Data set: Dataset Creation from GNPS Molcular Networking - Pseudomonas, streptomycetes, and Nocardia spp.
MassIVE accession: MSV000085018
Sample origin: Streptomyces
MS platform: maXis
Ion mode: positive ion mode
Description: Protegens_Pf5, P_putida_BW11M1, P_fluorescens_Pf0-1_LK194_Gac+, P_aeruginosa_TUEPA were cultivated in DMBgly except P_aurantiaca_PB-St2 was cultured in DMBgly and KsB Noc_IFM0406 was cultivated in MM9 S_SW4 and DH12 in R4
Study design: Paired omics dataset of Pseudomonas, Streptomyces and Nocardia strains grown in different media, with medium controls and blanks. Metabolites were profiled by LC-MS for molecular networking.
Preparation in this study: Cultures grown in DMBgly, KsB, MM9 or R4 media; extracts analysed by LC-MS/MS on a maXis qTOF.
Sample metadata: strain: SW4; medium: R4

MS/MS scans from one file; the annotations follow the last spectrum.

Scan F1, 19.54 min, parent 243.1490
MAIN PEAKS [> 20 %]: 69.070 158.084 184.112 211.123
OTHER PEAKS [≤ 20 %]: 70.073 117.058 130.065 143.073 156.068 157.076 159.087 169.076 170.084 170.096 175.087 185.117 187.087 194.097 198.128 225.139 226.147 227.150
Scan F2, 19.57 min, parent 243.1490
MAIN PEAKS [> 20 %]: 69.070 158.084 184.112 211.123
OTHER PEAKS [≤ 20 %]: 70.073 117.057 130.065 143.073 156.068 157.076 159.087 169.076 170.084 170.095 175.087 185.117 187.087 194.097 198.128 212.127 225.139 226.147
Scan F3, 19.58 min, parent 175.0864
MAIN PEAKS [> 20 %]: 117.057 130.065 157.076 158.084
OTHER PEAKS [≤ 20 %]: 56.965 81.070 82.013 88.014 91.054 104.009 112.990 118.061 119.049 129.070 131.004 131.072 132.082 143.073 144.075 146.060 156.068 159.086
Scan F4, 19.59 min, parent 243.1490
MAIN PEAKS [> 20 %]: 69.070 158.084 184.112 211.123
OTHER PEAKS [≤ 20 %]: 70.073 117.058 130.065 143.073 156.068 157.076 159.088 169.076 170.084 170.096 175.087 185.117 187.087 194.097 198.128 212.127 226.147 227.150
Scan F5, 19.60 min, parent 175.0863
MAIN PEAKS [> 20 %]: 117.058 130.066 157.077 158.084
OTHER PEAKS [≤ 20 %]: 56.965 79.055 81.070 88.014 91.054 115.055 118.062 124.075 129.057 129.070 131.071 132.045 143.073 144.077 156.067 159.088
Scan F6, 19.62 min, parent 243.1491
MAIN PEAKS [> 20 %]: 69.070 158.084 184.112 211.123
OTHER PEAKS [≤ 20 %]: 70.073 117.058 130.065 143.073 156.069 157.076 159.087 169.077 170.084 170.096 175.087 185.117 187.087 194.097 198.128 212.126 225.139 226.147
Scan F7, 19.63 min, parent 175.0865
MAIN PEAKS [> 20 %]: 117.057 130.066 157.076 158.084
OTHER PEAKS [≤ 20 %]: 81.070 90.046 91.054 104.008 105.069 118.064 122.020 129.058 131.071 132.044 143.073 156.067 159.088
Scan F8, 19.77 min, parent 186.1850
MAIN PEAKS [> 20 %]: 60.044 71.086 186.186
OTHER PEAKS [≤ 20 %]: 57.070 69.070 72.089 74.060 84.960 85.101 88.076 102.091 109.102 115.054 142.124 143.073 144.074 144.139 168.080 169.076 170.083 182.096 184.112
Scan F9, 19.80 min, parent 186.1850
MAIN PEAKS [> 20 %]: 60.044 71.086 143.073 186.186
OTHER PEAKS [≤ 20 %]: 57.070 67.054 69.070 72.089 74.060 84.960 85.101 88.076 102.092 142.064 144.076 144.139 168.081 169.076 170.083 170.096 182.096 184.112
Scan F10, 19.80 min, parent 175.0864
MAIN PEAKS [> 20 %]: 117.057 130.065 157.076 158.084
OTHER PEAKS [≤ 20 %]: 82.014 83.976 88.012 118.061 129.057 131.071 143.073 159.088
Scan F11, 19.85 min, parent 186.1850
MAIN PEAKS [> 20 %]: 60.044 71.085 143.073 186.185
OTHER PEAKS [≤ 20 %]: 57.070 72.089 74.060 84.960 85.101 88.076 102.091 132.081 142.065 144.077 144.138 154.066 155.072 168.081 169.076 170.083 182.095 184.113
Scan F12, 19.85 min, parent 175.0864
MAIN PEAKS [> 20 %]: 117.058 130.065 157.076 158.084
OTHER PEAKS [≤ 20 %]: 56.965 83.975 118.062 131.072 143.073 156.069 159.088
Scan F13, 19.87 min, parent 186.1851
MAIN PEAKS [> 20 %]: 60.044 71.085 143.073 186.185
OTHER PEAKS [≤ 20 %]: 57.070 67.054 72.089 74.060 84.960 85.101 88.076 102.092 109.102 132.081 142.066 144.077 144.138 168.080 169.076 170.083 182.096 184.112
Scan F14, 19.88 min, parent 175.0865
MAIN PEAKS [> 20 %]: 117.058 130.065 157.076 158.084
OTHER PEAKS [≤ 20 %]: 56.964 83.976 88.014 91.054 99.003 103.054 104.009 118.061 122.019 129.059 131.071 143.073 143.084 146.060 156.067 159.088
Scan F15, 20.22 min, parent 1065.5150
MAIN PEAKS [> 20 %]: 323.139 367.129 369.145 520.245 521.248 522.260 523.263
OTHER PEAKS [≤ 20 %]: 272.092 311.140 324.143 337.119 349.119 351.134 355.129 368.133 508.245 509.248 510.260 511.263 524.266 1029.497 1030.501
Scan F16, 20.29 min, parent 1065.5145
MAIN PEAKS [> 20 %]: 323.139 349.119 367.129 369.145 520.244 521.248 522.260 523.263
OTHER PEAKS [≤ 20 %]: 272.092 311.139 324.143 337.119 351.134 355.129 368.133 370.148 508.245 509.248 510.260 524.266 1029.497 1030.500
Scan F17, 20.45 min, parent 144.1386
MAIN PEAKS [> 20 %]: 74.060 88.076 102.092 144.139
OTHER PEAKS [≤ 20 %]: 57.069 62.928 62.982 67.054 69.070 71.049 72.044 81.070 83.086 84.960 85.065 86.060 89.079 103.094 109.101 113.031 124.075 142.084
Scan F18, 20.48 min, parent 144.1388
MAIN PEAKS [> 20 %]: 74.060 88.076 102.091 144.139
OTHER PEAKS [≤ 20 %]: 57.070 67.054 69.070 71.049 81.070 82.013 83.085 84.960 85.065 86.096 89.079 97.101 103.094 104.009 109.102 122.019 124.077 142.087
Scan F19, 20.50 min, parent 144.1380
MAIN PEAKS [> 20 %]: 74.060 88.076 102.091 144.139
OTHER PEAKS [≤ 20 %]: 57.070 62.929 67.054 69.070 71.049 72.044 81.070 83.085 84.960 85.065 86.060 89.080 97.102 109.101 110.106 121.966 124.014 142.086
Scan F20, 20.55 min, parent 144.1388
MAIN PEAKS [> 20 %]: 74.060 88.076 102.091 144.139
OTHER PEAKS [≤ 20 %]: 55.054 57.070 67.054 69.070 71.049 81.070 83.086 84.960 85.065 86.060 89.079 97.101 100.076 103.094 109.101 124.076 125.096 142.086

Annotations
F1 (243.1490): C15H19N2O+; most likely C15H18N2O as [M+H]+. No structure assigned. Confidence 1.00.
Candidates for C15H18N2O [M+H]+, with the chance of each: 0.34 CC(C)=CCc1ccc2c(CC=NO)c[nH]c2c1; 0.66 none of these
Peak assignments: 69.070 = C5H9+; 130.065 = C9H8N+; 157.076 = C10H9N2+ loss of C5H10O; 158.084 = C10H10N2+•; 169.076 = C11H9N2+ loss of C4H10O; 184.112 = C13H14N+ loss of C2H5NO; 187.087 = C11H11N2O+ loss of C4H8; 194.097 = C14H12N+ loss of CH7NO; 211.123 = C14H15N2+ loss of CH4O; 225.139 = C15H17N2+ loss of H2O; 226.147 = C15H18N2+•
F2 (243.1490): C15H19N2O+; most likely C15H18N2O as [M+H]+. No structure assigned.
Candidates for C15H18N2O [M+H]+, with the chance of each: 0.34 CC(C)=CCc1ccc2c(CC=NO)c[nH]c2c1; 0.66 none of these
Peak assignments: 69.070 = C5H9+; 130.065 = C9H8N+; 157.076 = C10H9N2+ loss of C5H10O; 158.084 = C10H10N2+•; 169.076 = C11H9N2+ loss of C4H10O; 175.087 = C10H11N2O+ loss of C5H8; 184.112 = C13H14N+ loss of C2H5NO; 187.087 = C11H11N2O+ loss of C4H8; 194.097 = C14H12N+ loss of CH7NO; 211.123 = C14H15N2+ loss of CH4O; 226.147 = C15H18N2+•
F3 (175.0864): C10H11N2O+; most likely C10H10N2O as [M+H]+. No structure assigned.
Candidates for C10H10N2O [M+H]+, with the chance of each: 0.45 (NE)-N-[2-(1H-indol-3-yl)ethylidene]hydroxylamine, ON=CCc1c[nH]c2ccccc12; 0.55 none of these
Peak assignments: 81.070 = C6H9+ loss of C4H2N2O; 91.054 = C7H7+ loss of C3H4N2O; 117.057 = C8H7N+•; 130.065 = C9H8N+ loss of CH3NO; 146.060 = C9H8NO+ loss of CH3N; 157.076 = C10H9N2+ loss of H2O; 158.084 = C10H10N2+•
F4 (243.1490): C15H19N2O+; most likely C15H18N2O as [M+H]+. No structure assigned. Confidence 1.00.
Candidates for C15H18N2O [M+H]+, with the chance of each: 0.34 CC(C)=CCc1ccc2c(CC=NO)c[nH]c2c1; 0.66 none of these
Peak assignments: 69.070 = C5H9+; 130.065 = C9H8N+; 157.076 = C10H9N2+ loss of C5H10O; 158.084 = C10H10N2+•; 169.076 = C11H9N2+ loss of C4H10O; 170.096 = C12H12N+ loss of C3H7NO; 175.087 = C10H11N2O+ loss of C5H8; 184.112 = C13H14N+ loss of C2H5NO; 187.087 = C11H11N2O+ loss of C4H8; 194.097 = C14H12N+ loss of CH7NO; 211.123 = C14H15N2+ loss of CH4O; 226.147 = C15H18N2+•
F5 (175.0863): C10H11N2O+; most likely C10H10N2O as [M+H]+. No structure assigned.
Candidates for C10H10N2O [M+H]+, with the chance of each: 0.45 (NE)-N-[2-(1H-indol-3-yl)ethylidene]hydroxylamine, ON=CCc1c[nH]c2ccccc12; 0.55 none of these
Peak assignments: 117.058 = C8H7N+•; 130.066 = C9H8N+ loss of CH3NO; 157.077 = C10H9N2+ loss of H2O; 158.084 = C10H10N2+•
F6 (243.1491): C15H19N2O+; most likely C15H18N2O as [M+H]+. No structure assigned. Confidence 1.00.
Candidates for C15H18N2O [M+H]+, with the chance of each: 0.34 CC(C)=CCc1ccc2c(CC=NO)c[nH]c2c1; 0.66 none of these
Peak assignments: 69.070 = C5H9+; 130.065 = C9H8N+; 157.076 = C10H9N2+ loss of C5H10O; 158.084 = C10H10N2+•; 169.077 = C11H9N2+ loss of C4H10O; 170.096 = C12H12N+ loss of C3H7NO; 175.087 = C10H11N2O+ loss of C5H8; 184.112 = C13H14N+ loss of C2H5NO; 187.087 = C11H11N2O+ loss of C4H8; 194.097 = C14H12N+ loss of CH7NO; 211.123 = C14H15N2+ loss of CH4O; 226.147 = C15H18N2+•
F7 (175.0865): C10H11N2O+; most likely C10H10N2O as [M+H]+. No structure assigned. Confidence 0.93.
Candidates for C10H10N2O [M+H]+, with the chance of each: 0.45 (NE)-N-[2-(1H-indol-3-yl)ethylidene]hydroxylamine, ON=CCc1c[nH]c2ccccc12; 0.55 none of these
Peak assignments: 81.070 = C6H9+ loss of C4H2N2O; 117.057 = C8H7N+•; 130.066 = C9H8N+ loss of CH3NO; 157.076 = C10H9N2+ loss of H2O; 158.084 = C10H10N2+•
F8 (186.1850): C11H24NO+; most likely C11H23NO as [M+H]+. No structure assigned.
Peak assignments: 57.070 = C4H9+; 60.044 = C2H6NO+; 69.070 = C5H9+; 71.086 = C5H11+; 74.060 = C3H8NO+; 85.101 = C6H13+; 88.076 = C4H10NO+ loss of C7H14; 102.091 = C5H12NO+ loss of C6H12; 109.102 = C8H13+ loss of C3H11NO; 142.124 = C8H16NO+ loss of C3H8; 144.139 = C8H18NO+ loss of C3H6; 186.186 = C11H24NO+ precursor
F9 (186.1850): C11H24NO+; most likely C11H23NO as [M+H]+. No structure assigned. Confidence 1.00.
Peak assignments: 57.070 = C4H9+; 60.044 = C2H6NO+; 67.054 = C5H7+; 71.086 = C5H11+; 74.060 = C3H8NO+; 85.101 = C6H13+; 88.076 = C4H10NO+ loss of C7H14; 102.092 = C5H12NO+ loss of C6H12; 144.139 = C8H18NO+ loss of C3H6; 186.186 = C11H24NO+ precursor
F10 (175.0864): C10H11N2O+; most likely C10H10N2O as [M+H]+. No structure assigned. Confidence 0.94.
Candidates for C10H10N2O [M+H]+, with the chance of each: 0.45 (NE)-N-[2-(1H-indol-3-yl)ethylidene]hydroxylamine, ON=CCc1c[nH]c2ccccc12; 0.55 none of these
Peak assignments: 117.057 = C8H7N+•; 130.065 = C9H8N+ loss of CH3NO; 157.076 = C10H9N2+ loss of H2O; 158.084 = C10H10N2+•
F11 (186.1850): C11H24NO+; most likely C11H23NO as [M+H]+. No structure assigned.
Peak assignments: 57.070 = C4H9+; 60.044 = C2H6NO+; 71.085 = C5H11+; 85.101 = C6H13+; 88.076 = C4H10NO+ loss of C7H14; 102.091 = C5H12NO+ loss of C6H12; 144.138 = C8H18NO+ loss of C3H6; 186.185 = C11H24NO+ precursor
F12 (175.0864): C10H11N2O+; most likely C10H10N2O as [M+H]+. No structure assigned. Confidence 0.95.
Candidates for C10H10N2O [M+H]+, with the chance of each: 0.45 (NE)-N-[2-(1H-indol-3-yl)ethylidene]hydroxylamine, ON=CCc1c[nH]c2ccccc12; 0.55 none of these
Peak assignments: 117.058 = C8H7N+•; 130.065 = C9H8N+ loss of CH3NO; 157.076 = C10H9N2+ loss of H2O; 158.084 = C10H10N2+•
F13 (186.1851): C11H24NO+; most likely C11H23NO as [M+H]+. No structure assigned.
Peak assignments: 57.070 = C4H9+; 60.044 = C2H6NO+; 71.085 = C5H11+; 85.101 = C6H13+; 88.076 = C4H10NO+ loss of C7H14; 102.092 = C5H12NO+ loss of C6H12; 144.138 = C8H18NO+ loss of C3H6; 186.185 = C11H24NO+ precursor
F14 (175.0865): C10H11N2O+; most likely C10H10N2O as [M+H]+. No structure assigned.
Candidates for C10H10N2O [M+H]+, with the chance of each: 0.45 (NE)-N-[2-(1H-indol-3-yl)ethylidene]hydroxylamine, ON=CCc1c[nH]c2ccccc12; 0.55 none of these
Peak assignments: 117.058 = C8H7N+•; 130.065 = C9H8N+ loss of CH3NO; 157.076 = C10H9N2+ loss of H2O; 158.084 = C10H10N2+•
F15 (1065.5150): Not annotated.
F16 (1065.5145): No confident match or formula.
F17 (144.1386): C8H18NO+; most likely C8H17NO as [M+H]+. No structure assigned. Likely class: Fatty Acyls.
Candidates for C8H17NO [M+H]+, with the chance of each: 0.05 6-methylheptanamide, CC(C)CCCCC(N)=O; 0.05 Octanamide, CCCCCCCC(N)=O; 0.90 none of these
Peak assignments: 57.069 = C4H9+ loss of C4H9NO; 67.054 = C5H7+ loss of C3H11NO; 69.070 = C5H9+ loss of C3H9NO; 71.049 = C4H7O+ loss of C4H11N; 74.060 = C3H8NO+ loss of C5H10; 81.070 = C6H9+ loss of C2H9NO; 83.086 = C6H11+ loss of C2H7NO; 85.065 = C5H9O+ loss of C3H9N; 86.060 = C4H8NO+ loss of C4H10; 88.076 = C4H10NO+ loss of C4H8; 102.092 = C5H12NO+ loss of C3H6; 109.101 = C8H13+ loss of H2O + NH3; 144.139 = C8H18NO+ precursor
F18 (144.1388): C8H18NO+; most likely C8H17NO as [M+H]+. No structure assigned. Likely class: Fatty Acyls.
Candidates for C8H17NO [M+H]+, with the chance of each: 0.05 6-methylheptanamide, CC(C)CCCCC(N)=O; 0.05 Octanamide, CCCCCCCC(N)=O; 0.90 none of these
Peak assignments: 57.070 = C4H9+ loss of C4H9NO; 67.054 = C5H7+ loss of C3H11NO; 69.070 = C5H9+ loss of C3H9NO; 71.049 = C4H7O+ loss of C4H11N; 74.060 = C3H8NO+ loss of C5H10; 81.070 = C6H9+ loss of C2H9NO; 83.085 = C6H11+ loss of C2H7NO; 85.065 = C5H9O+ loss of C3H9N; 88.076 = C4H10NO+ loss of C4H8; 97.101 = C7H13+ loss of CH5NO; 102.091 = C5H12NO+ loss of C3H6; 109.102 = C8H13+ loss of H2O + NH3; 144.139 = C8H18NO+ precursor
F19 (144.1380): C8H18NO+; most likely C8H17NO as [M+H]+. No structure assigned. Likely class: Fatty Acyls. Confidence 0.99.
Candidates for C8H17NO [M+H]+, with the chance of each: 0.05 6-methylheptanamide, CC(C)CCCCC(N)=O; 0.05 Octanamide, CCCCCCCC(N)=O; 0.90 none of these
Peak assignments: 57.070 = C4H9+ loss of C4H9NO; 67.054 = C5H7+ loss of C3H11NO; 69.070 = C5H9+ loss of C3H9NO; 71.049 = C4H7O+ loss of C4H11N; 72.044 = C3H6NO+ loss of C5H12; 74.060 = C3H8NO+ loss of C5H10; 81.070 = C6H9+ loss of C2H9NO; 83.085 = C6H11+ loss of C2H7NO; 85.065 = C5H9O+ loss of C3H9N; 88.076 = C4H10NO+ loss of C4H8; 102.091 = C5H12NO+ loss of C3H6; 109.101 = C8H13+ loss of H2O + NH3; 144.139 = C8H18NO+ precursor
F20 (144.1388): C8H18NO+; most likely C8H17NO as [M+H]+. No structure assigned. Likely class: Fatty Acyls. Confidence 0.99.
Candidates for C8H17NO [M+H]+, with the chance of each: 0.05 6-methylheptanamide, CC(C)CCCCC(N)=O; 0.05 Octanamide, CCCCCCCC(N)=O; 0.90 none of these
Peak assignments: 57.070 = C4H9+ loss of C4H9NO; 67.054 = C5H7+ loss of C3H11NO; 71.049 = C4H7O+ loss of C4H11N; 74.060 = C3H8NO+ loss of C5H10; 81.070 = C6H9+ loss of C2H9NO; 83.086 = C6H11+ loss of C2H7NO; 85.065 = C5H9O+ loss of C3H9N; 88.076 = C4H10NO+ loss of C4H8; 97.101 = C7H13+ loss of CH5NO; 102.091 = C5H12NO+ loss of C3H6; 109.101 = C8H13+ loss of H2O + NH3; 144.139 = C8H18NO+ precursor
